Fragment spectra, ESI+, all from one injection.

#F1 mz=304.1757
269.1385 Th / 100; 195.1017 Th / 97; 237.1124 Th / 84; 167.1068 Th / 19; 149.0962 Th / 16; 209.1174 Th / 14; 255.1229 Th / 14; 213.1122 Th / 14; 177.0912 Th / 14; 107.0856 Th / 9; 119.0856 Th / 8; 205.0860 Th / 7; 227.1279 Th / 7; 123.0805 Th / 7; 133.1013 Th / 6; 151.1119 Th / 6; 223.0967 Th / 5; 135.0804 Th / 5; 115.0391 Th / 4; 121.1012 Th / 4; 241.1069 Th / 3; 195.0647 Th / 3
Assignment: The ion is C14H26NO6+. RT 431 s.
Peaks:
  107.0856 C8H11+
  115.0391 C5H7O3+
  119.0856 C9H11+
  121.1012 C9H13+
  123.0805 C8H11O+
  133.1013 C10H13+
  135.0804 C9H11O+
  149.0962 C10H13O+
  151.1119 C10H15O+
  167.1068 C10H15O2+
  177.0912 C11H13O2+
  195.1017 C11H15O3+
  205.0860 C12H13O3+
  209.1174 C12H17O3+
  213.1122 C11H17O4+
  223.0967 C12H15O4+
  227.1279 C12H19O4+
  237.1124 C13H17O4+
  255.1229 C13H19O5+
  269.1385 C14H21O5+

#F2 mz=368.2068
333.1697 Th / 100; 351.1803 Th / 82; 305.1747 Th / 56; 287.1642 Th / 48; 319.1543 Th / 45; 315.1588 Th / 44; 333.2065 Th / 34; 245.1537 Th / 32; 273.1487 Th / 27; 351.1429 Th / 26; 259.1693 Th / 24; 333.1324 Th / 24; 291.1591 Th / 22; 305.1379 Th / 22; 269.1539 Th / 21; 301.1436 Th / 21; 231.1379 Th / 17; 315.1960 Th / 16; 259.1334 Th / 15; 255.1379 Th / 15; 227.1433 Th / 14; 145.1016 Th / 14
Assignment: Ion C19H30NO6+, likely [M+NH4]+ of C19H26O6; structure open. RT 435 s.
Peaks:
  145.1016 C11H13+
  227.1433 C16H19O+
  231.1379 C15H19O2+
  245.1537 C16H21O2+
  255.1379 C17H19O2+
  259.1334 C16H19O3+
  259.1693 C17H23O2+
  269.1539 C18H21O2+
  273.1487 C17H21O3+
  287.1642 C18H23O3+
  291.1591 C17H23O4+
  301.1436 C18H21O4+
  305.1379 C17H21O5+
  305.1747 C18H25O4+
  315.1588 C19H23O4+
  319.1543 C18H23O5+
  333.1697 C19H25O5+
  351.1803 C19H27O6+

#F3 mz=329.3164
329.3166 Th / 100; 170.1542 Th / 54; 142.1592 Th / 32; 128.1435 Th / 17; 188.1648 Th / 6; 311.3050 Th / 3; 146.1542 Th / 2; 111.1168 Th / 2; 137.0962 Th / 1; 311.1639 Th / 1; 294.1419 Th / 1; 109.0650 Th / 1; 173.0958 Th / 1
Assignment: Ion C19H41N2O2+, likely [M+H]+ of C19H40N2O2; structure open. RT 436 s.
Peaks:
  128.1435 C8H18N+
  142.1592 C9H20N+
  170.1542 C10H20NO+
  188.1648 C10H22NO2+
  329.3166 C19H41N2O2+ (precursor)

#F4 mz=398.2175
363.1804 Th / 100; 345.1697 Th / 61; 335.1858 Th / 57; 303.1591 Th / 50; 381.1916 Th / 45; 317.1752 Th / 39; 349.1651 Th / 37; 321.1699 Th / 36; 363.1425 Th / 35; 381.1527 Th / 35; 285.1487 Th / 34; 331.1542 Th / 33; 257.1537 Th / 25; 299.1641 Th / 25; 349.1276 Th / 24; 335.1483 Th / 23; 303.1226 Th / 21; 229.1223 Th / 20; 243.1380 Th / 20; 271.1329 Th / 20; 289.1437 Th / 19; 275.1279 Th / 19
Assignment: Ion C20H32NO7+, likely [M+NH4]+ of C20H28O7; structure open. RT 436 s.
Peaks:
  257.1537 C17H21O2+
  271.1329 C17H19O3+
  285.1487 C18H21O3+
  289.1437 C17H21O4+
  299.1641 C19H23O3+
  303.1226 C17H19O5+
  303.1591 C18H23O4+
  317.1752 C19H25O4+
  321.1699 C18H25O5+
  331.1542 C19H23O5+
  335.1858 C19H27O5+
  345.1697 C20H25O5+
  349.1651 C19H25O6+
  363.1804 C20H27O6+
  381.1916 C20H29O7+

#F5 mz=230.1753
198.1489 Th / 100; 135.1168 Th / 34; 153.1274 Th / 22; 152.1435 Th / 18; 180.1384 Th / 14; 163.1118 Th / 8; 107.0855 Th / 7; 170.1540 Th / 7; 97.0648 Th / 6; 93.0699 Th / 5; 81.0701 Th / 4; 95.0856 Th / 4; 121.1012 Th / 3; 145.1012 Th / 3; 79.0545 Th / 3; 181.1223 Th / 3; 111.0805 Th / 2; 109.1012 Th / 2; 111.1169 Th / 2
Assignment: Ion C12H24NO3+, likely [M+H]+ of C12H23NO3; structure open. Class: Fatty Acyls. RT 437 s.
Peaks:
  81.0701 C6H9+
  93.0699 C7H9+
  97.0648 C6H9O+
  107.0855 C8H11+
  135.1168 C10H15+
  152.1435 C10H18N+
  153.1274 C10H17O+
  163.1118 C11H15O+
  170.1540 C10H20NO+
  180.1384 C11H18NO+
  198.1489 C11H20NO2+

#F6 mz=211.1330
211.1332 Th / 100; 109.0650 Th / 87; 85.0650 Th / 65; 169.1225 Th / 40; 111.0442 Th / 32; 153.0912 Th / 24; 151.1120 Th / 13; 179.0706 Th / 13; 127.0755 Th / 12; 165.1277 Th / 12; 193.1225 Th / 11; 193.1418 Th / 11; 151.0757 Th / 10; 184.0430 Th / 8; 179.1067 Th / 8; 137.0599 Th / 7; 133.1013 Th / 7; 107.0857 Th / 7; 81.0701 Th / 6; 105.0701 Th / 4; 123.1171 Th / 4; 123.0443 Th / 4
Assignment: The ion is C12H19O3+. RT 438 s.
Peaks:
  81.0701 C6H9+
  85.0650 C5H9O+
  105.0701 C8H9+
  107.0857 C8H11+
  109.0650 C7H9O+
  111.0442 C6H7O2+
  123.0443 C7H7O2+
  123.1171 C9H15+
  127.0755 C7H11O2+
  133.1013 C10H13+
  137.0599 C8H9O2+
  151.0757 C9H11O2+
  151.1120 C10H15O+
  153.0912 C9H13O2+
  165.1277 C11H17O+
  169.1225 C10H17O2+
  179.1067 C11H15O2+
  193.1225 C12H17O2+
  211.1332 C12H19O3+ (precursor)

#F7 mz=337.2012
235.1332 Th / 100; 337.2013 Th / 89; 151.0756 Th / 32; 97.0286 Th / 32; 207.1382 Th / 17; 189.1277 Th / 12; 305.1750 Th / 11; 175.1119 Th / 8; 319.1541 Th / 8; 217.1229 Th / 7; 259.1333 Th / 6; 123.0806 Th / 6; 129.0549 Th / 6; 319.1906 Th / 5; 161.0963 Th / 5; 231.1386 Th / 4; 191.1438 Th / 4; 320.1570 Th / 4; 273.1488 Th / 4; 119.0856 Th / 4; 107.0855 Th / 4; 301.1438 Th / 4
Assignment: The ion is C19H29O5+. RT 438 s.
Peaks:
  97.0286 C5H5O2+
  123.0806 C8H11O+
  129.0549 C6H9O3+
  151.0756 C9H11O2+
  161.0963 C11H13O+
  175.1119 C12H15O+
  189.1277 C13H17O+
  191.1438 C13H19O+
  207.1382 C13H19O2+
  217.1229 C14H17O2+
  231.1386 C15H19O2+
  235.1332 C14H19O3+
  259.1333 C16H19O3+
  305.1750 C18H25O4+
  319.1906 C19H27O4+
  337.2013 C19H29O5+ (precursor)

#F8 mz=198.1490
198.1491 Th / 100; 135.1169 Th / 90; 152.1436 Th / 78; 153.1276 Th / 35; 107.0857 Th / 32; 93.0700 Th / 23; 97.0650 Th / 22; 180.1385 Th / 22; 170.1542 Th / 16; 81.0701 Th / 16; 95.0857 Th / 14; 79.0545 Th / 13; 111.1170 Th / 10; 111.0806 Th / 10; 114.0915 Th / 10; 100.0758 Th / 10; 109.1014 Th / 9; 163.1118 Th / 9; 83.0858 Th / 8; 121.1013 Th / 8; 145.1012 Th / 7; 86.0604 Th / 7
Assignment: The ion is C11H20NO2+. RT 439 s.
Peaks:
  79.0545 C6H7+
  81.0701 C6H9+
  83.0858 C6H11+
  86.0604 C4H8NO+
  93.0700 C7H9+
  95.0857 C7H11+
  97.0650 C6H9O+
  100.0758 C5H10NO+
  107.0857 C8H11+
  109.1014 C8H13+
  111.0806 C7H11O+
  111.1170 C8H15+
  114.0915 C6H12NO+
  121.1013 C9H13+
  135.1169 C10H15+
  145.1012 C11H13+
  152.1436 C10H18N+
  153.1276 C10H17O+
  163.1118 C11H15O+
  170.1542 C10H20NO+
  180.1385 C11H18NO+
  198.1491 C11H20NO2+ (precursor)

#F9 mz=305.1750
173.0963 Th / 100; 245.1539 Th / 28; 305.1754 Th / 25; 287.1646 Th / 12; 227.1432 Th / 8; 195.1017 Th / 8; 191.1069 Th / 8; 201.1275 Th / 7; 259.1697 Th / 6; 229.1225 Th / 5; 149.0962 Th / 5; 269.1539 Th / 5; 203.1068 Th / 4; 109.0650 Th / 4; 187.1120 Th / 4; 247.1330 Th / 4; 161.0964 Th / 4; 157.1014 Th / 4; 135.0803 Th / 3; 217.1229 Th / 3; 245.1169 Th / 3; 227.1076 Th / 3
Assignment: The ion is C18H25O4+. RT 439 s.
Peaks:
  149.0962 C10H13O+
  173.0963 C12H13O+
  191.1069 C12H15O2+
  195.1017 C11H15O3+
  201.1275 C14H17O+
  203.1068 C13H15O2+
  227.1432 C16H19O+
  229.1225 C15H17O2+
  245.1539 C16H21O2+
  259.1697 C17H23O2+
  269.1539 C18H21O2+
  287.1646 C18H23O3+
  305.1754 C18H25O4+ (precursor)

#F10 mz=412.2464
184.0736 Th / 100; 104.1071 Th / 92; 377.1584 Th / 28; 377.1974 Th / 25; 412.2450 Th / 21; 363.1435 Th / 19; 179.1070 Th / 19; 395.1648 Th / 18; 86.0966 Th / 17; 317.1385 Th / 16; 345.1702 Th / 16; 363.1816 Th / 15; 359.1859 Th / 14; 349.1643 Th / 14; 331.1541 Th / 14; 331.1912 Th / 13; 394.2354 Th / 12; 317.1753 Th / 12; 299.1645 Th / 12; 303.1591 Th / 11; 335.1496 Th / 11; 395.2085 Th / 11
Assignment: Lipid: LPC 10:0 (C18H38NO7P, [M+H]+). RT 440 s.
Peaks:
  86.0966 C5H12N+
  104.1071 C5H14NO+
  179.1070 C11H15O2+
  184.0736 C5H15NO4P+
  299.1645 C15H26NO3P+•
  394.2354 C18H37NO6P+
  412.2450 C18H39NO7P+ (precursor)

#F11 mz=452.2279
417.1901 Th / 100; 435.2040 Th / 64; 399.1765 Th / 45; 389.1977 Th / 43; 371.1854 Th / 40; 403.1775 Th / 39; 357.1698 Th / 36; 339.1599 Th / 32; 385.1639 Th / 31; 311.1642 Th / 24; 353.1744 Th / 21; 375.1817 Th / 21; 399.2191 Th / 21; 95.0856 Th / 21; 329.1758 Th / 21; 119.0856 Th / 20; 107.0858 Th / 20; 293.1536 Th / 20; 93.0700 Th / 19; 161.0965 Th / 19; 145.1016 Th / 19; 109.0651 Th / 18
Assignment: Ion C23H34NO8+, likely [M+NH4]+ of C23H30O8; structure open. RT 440 s.
Peaks:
  93.0700 C7H9+
  95.0856 C7H11+
  107.0858 C8H11+
  109.0651 C7H9O+
  119.0856 C9H11+
  145.1016 C11H13+
  161.0965 C11H13O+
  293.1536 C20H21O2+
  311.1642 C20H23O3+
  329.1758 C20H25O4+
  339.1599 C21H23O4+
  353.1744 C22H25O4+
  357.1698 C21H25O5+
  371.1854 C22H27O5+
  375.1817 C21H27O6+
  385.1639 C22H25O6+
  417.1901 C23H29O7+

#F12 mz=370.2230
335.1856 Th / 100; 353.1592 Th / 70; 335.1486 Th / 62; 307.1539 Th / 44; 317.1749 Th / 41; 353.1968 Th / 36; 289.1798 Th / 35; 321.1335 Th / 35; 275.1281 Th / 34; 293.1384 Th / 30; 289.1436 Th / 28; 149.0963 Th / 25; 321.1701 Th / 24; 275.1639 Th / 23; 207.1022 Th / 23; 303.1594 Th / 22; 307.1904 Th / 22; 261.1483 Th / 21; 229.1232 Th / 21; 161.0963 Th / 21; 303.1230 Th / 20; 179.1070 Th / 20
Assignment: Ion C19H32NO6+, likely [M+NH4]+ of C19H28O6; structure open. RT 442 s.
Peaks:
  149.0963 C10H13O+
  161.0963 C11H13O+
  179.1070 C11H15O2+
  207.1022 C12H15O3+
  261.1483 C16H21O3+
  275.1281 C16H19O4+
  275.1639 C17H23O3+
  289.1436 C17H21O4+
  289.1798 C18H25O3+
  293.1384 C16H21O5+
  303.1594 C18H23O4+
  307.1539 C17H23O5+
  307.1904 C18H27O4+
  317.1749 C19H25O4+
  321.1701 C18H25O5+
  335.1856 C19H27O5+
  353.1968 C19H29O6+

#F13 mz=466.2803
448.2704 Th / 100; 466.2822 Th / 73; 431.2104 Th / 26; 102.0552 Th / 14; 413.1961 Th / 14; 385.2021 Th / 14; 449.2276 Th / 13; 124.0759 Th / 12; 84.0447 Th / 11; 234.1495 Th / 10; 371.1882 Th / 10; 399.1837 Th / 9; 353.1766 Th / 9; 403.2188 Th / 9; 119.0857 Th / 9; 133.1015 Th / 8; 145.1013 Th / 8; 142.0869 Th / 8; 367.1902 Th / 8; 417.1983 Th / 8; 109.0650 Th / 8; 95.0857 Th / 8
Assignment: The ion is C25H40NO7+. RT 442 s.
Peaks:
  84.0447 C4H6NO+
  95.0857 C7H11+
  102.0552 C4H8NO2+
  109.0650 C7H9O+
  119.0857 C9H11+
  124.0759 C7H10NO+
  133.1015 C10H13+
  142.0869 C7H12NO2+
  145.1013 C11H13+
  234.1495 C14H20NO2+
  367.1902 C23H27O4+
  385.2021 C23H29O5+
  448.2704 C25H38NO6+
  466.2822 C25H40NO7+ (precursor)

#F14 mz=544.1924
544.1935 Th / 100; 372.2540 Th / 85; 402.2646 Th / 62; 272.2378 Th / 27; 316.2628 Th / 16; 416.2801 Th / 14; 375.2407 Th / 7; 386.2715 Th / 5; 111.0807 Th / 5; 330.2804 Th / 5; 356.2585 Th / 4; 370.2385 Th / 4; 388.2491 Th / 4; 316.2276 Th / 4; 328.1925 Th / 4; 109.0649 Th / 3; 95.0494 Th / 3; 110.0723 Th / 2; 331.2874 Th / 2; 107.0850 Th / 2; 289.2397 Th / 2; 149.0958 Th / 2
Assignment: No annotation. RT 442 s.

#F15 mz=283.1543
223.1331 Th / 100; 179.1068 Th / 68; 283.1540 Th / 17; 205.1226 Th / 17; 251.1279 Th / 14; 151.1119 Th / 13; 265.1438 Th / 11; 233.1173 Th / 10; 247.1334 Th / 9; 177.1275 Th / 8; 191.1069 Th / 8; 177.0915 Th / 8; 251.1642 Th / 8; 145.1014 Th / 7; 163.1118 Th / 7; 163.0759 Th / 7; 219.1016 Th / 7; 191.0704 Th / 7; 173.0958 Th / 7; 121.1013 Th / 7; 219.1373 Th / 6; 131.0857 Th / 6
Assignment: Ion C15H23O5+, likely [M+H]+ of C15H22O5; structure open. RT 443 s.
Peaks:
  121.1013 C9H13+
  131.0857 C10H11+
  145.1014 C11H13+
  151.1119 C10H15O+
  163.0759 C10H11O2+
  163.1118 C11H15O+
  173.0958 C12H13O+
  177.0915 C11H13O2+
  177.1275 C12H17O+
  179.1068 C11H15O2+
  191.1069 C12H15O2+
  205.1226 C13H17O2+
  219.1016 C13H15O3+
  219.1373 C14H19O2+
  223.1331 C13H19O3+
  233.1173 C14H17O3+
  247.1334 C15H19O3+
  251.1279 C14H19O4+
  265.1438 C15H21O4+
  283.1540 C15H23O5+ (precursor)

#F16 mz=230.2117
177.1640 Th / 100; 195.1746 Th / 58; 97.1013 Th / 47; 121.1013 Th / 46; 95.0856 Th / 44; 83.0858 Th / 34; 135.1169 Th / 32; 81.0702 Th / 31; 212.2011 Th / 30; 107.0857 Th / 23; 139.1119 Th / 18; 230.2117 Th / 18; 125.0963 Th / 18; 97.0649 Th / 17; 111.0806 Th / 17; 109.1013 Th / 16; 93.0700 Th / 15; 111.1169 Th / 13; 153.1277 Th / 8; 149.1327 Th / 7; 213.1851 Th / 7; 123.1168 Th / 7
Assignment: The ion is C13H28NO2+. RT 445 s.
Peaks:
  81.0702 C6H9+
  83.0858 C6H11+
  93.0700 C7H9+
  95.0856 C7H11+
  97.0649 C6H9O+
  97.1013 C7H13+
  107.0857 C8H11+
  109.1013 C8H13+
  111.0806 C7H11O+
  111.1169 C8H15+
  121.1013 C9H13+
  123.1168 C9H15+
  125.0963 C8H13O+
  135.1169 C10H15+
  149.1327 C11H17+
  153.1277 C10H17O+
  177.1640 C13H21+
  195.1746 C13H23O+
  212.2011 C13H26NO+
  213.1851 C13H25O2+
  230.2117 C13H28NO2+ (precursor)

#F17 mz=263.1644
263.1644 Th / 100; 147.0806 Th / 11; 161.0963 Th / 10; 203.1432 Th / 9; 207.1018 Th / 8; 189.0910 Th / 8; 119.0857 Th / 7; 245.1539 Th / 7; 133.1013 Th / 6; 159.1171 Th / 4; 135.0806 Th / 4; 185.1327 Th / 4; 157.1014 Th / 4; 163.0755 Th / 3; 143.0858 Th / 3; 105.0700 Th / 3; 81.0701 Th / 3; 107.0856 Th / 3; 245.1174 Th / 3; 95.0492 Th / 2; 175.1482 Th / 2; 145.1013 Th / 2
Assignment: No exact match. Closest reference: Terrecyclic Acid, C=C1C(=O)CC2C3CCC(C(=O)O)C12CC3(C)C ([M+H]+ 249.1485), shifted by +14.0157 (+CH2). (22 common, 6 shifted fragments) So [M+H]+ of C16H22O3. The scaffold is a hypothesis. RT 446 s.
Peaks:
  105.0700 C8H9+
  107.0856 C8H11+
  119.0857 C9H11+
  133.1013 C10H13+
  143.0858 C11H11+
  145.1013 C11H13+
  147.0806 C10H11O+
  157.1014 C12H13+
  159.1171 C12H15+
  161.0963 C11H13O+
  175.1482 C13H19+
  185.1327 C14H17+
  189.0910 C12H13O2+
  203.1432 C14H19O+
  207.1018 C12H15O3+
  245.1539 C16H21O2+
  263.1644 C16H23O3+ (precursor)

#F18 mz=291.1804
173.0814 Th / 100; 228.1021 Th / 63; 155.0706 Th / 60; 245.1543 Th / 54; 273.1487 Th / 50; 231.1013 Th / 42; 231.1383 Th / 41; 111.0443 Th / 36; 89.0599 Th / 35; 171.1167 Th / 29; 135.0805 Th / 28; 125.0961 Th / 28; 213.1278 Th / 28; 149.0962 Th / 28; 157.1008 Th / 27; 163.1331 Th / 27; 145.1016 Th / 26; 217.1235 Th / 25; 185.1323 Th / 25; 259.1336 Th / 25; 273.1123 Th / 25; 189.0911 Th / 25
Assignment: Ion C14H27O6+, likely [M+H]+ of C14H26O6; structure open. RT 448 s.
Peaks:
  89.0599 C4H9O2+
  111.0443 C6H7O2+
  125.0961 C8H13O+
  135.0805 C9H11O+
  145.1016 C11H13+
  149.0962 C10H13O+
  155.0706 C8H11O3+
  157.1008 C12H13+
  163.1331 C8H19O3+
  171.1167 C13H15+
  173.0814 C8H13O4+
  189.0911 C12H13O2+
Chance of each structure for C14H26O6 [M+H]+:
  6-[2-(2-butoxyethoxy)ethoxy]-6-oxohexanoic acid, CCCCOCCOCCOC(=O)CCCCC(=O)O 0.19
  none of these 0.81

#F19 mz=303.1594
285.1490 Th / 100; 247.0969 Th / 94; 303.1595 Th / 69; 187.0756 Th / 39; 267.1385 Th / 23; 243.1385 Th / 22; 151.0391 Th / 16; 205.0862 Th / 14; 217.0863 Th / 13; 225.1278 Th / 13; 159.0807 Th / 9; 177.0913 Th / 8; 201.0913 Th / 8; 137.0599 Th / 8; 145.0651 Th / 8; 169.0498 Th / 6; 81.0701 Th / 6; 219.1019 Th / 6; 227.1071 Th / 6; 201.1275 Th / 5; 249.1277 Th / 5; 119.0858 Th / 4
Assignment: The ion is C18H23O4+. RT 448 s.
Peaks:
  81.0701 C6H9+
  119.0858 C9H11+
  137.0599 C8H9O2+
  145.0651 C10H9O+
  151.0391 C8H7O3+
  159.0807 C11H11O+
  169.0498 C8H9O4+
  177.0913 C11H13O2+
  187.0756 C12H11O2+
  201.0913 C13H13O2+
  201.1275 C14H17O+
  205.0862 C12H13O3+
  217.0863 C13H13O3+
  219.1019 C13H15O3+
  225.1278 C16H17O+
  227.1071 C15H15O2+
  243.1385 C16H19O2+
  247.0969 C14H15O4+
  249.1277 C18H17O+
  267.1385 C18H19O2+
  285.1490 C18H21O3+
  303.1595 C18H23O4+ (precursor)

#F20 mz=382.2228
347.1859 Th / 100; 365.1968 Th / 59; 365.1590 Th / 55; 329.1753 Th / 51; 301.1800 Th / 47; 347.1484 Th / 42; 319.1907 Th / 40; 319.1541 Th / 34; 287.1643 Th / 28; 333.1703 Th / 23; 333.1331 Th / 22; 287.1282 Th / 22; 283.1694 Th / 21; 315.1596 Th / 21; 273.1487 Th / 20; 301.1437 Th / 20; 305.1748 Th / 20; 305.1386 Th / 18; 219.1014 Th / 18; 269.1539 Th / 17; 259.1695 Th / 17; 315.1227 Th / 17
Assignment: Ion C20H32NO6+, likely [M+NH4]+ of C20H28O6; structure open. RT 449 s.
Peaks:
  219.1014 C13H15O3+
  259.1695 C17H23O2+
  269.1539 C18H21O2+
  273.1487 C17H21O3+
  283.1694 C19H23O2+
  287.1282 C17H19O4+
  287.1643 C18H23O3+
  301.1437 C18H21O4+
  301.1800 C19H25O3+
  305.1386 C17H21O5+
  305.1748 C18H25O4+
  315.1596 C19H23O4+
  319.1541 C18H23O5+
  319.1907 C19H27O4+
  329.1753 C20H25O4+
  333.1703 C19H25O5+
  347.1859 C20H27O5+
  365.1968 C20H29O6+

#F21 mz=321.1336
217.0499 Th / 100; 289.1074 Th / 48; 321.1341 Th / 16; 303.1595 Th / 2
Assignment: The ion is C17H21O6+. RT 450 s.
Peaks:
  217.0499 C12H9O4+
  289.1074 C16H17O5+
  321.1341 C17H21O6+ (precursor)

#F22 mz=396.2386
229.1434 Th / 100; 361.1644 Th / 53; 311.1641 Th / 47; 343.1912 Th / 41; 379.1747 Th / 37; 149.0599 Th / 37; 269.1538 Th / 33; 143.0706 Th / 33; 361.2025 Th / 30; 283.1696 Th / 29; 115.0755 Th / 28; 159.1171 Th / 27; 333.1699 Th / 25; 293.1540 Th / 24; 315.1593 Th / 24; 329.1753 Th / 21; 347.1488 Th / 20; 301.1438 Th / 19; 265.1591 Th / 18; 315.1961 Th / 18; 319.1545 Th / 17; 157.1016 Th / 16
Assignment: Ion C21H34NO6+, likely [M+NH4]+ of C21H30O6; structure open. RT 451 s.
Peaks:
  115.0755 C6H11O2+
  143.0706 C7H11O3+
  149.0599 C9H9O2+
  157.1016 C12H13+
  159.1171 C12H15+
  229.1434 C12H21O4+
  265.1591 C19H21O+
  269.1538 C18H21O2+
  283.1696 C19H23O2+
  293.1540 C20H21O2+
  301.1438 C18H21O4+
  311.1641 C20H23O3+
  315.1593 C19H23O4+
  315.1961 C20H27O3+
  319.1545 C18H23O5+
  329.1753 C20H25O4+
  333.1699 C19H25O5+
  343.1912 C21H27O4+
  361.2025 C21H29O5+

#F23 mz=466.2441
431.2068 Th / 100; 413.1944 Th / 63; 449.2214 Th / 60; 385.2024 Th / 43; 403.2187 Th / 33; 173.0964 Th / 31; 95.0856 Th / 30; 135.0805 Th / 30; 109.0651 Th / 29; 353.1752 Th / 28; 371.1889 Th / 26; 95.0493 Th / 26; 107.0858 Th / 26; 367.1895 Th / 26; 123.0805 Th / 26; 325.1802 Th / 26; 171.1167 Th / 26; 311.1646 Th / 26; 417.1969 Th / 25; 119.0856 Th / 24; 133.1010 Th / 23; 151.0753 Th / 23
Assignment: Ion C24H36NO8+, likely [M+NH4]+ of C24H32O8; structure open. RT 454 s.
Peaks:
  95.0493 C6H7O+
  95.0856 C7H11+
  107.0858 C8H11+
  109.0651 C7H9O+
  119.0856 C9H11+
  123.0805 C8H11O+
  133.1010 C10H13+
  135.0805 C9H11O+
  151.0753 C9H11O2+
  171.1167 C13H15+
  173.0964 C12H13O+
  325.1802 C21H25O3+
  353.1752 C22H25O4+
  385.2024 C23H29O5+
  431.2068 C24H31O7+

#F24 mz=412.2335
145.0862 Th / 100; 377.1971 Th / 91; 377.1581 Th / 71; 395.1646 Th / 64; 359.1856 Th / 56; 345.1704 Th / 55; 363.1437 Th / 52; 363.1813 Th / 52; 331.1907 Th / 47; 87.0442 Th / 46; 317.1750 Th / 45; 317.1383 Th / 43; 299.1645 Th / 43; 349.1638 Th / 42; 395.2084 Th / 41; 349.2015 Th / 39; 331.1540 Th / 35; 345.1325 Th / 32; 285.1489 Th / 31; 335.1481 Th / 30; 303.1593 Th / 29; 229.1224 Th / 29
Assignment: Ion C21H34NO7+, likely [M+NH4]+ of C21H30O7; structure open. RT 455 s.
Peaks:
  87.0442 C4H7O2+
  145.0862 C7H13O3+
  285.1489 C18H21O3+
  299.1645 C19H23O3+
  303.1593 C18H23O4+
  317.1383 C18H21O5+
  317.1750 C19H25O4+
  331.1540 C19H23O5+
  331.1907 C20H27O4+
  345.1704 C20H25O5+
  349.2015 C20H29O5+
  359.1856 C21H27O5+
  363.1813 C20H27O6+
  377.1971 C21H29O6+

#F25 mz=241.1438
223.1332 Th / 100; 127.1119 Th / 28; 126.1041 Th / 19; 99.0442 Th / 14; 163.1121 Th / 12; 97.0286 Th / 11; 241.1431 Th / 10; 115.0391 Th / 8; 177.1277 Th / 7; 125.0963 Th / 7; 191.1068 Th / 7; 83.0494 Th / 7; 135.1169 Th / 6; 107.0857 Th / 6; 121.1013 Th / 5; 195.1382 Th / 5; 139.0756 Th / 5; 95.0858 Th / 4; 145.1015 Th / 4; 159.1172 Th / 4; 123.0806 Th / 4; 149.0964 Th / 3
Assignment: Ion C13H21O4+, likely [M+H]+ of C13H20O4; structure open. RT 457 s.
Peaks:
  83.0494 C5H7O+
  95.0858 C7H11+
  97.0286 C5H5O2+
  99.0442 C5H7O2+
  107.0857 C8H11+
  115.0391 C5H7O3+
  121.1013 C9H13+
  125.0963 C8H13O+
  127.1119 C8H15O+
  135.1169 C10H15+
  139.0756 C8H11O2+
  145.1015 C11H13+
  163.1121 C11H15O+
  177.1277 C12H17O+
  191.1068 C12H15O2+
  195.1382 C12H19O2+
  223.1332 C13H19O3+
  241.1431 C13H21O4+ (precursor)

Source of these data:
Source given for the study: Ocean Environmental Samples
Mass spectrometer: Q Exactive
Method: Q Exactive LC-MS
Data set: 220420 PlumesBlooms EnvMetabOrbi
MassIVE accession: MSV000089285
